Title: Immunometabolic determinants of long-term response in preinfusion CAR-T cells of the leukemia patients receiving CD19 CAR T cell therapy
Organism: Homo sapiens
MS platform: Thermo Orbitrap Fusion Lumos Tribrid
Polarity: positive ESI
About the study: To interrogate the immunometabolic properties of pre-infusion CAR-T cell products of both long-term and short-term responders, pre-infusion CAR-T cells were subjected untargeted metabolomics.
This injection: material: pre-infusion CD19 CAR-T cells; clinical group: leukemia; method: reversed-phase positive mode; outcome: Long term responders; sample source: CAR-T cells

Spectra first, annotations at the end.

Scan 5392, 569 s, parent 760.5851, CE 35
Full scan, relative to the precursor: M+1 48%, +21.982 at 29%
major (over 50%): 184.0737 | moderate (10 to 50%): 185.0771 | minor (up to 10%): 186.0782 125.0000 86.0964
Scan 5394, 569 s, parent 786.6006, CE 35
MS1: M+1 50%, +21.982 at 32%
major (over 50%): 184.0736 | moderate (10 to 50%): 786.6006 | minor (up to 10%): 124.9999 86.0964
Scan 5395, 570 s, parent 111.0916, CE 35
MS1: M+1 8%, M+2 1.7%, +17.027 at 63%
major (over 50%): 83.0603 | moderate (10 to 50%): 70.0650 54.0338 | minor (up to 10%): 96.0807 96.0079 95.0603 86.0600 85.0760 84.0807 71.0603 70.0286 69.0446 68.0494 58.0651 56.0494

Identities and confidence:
5392 (760.5851): Lipid: PC 34:1 (C42H82NO8P, [M+H]+).
Peak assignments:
86.0964 = C5H12N+
125.0000 = C2H6O4P+
184.0737 = C5H15NO4P+
5394 (786.6006): Ion formula C44H85NO8P+; adduct and structure open.
Peak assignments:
86.0964 = C5H12N+
124.9999 = C2H6O4P+
184.0736 = C5H15NO4P+
786.6006 = precursor
5395 (111.0916): Ion formula C6H11N2+; adduct and structure open.
Peak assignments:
54.0338 = C3H4N+
56.0494 = C3H6N+
70.0650 = C4H8N+
83.0603 = C4H7N2+
85.0760 = C4H9N2+
95.0603 = C5H7N2+
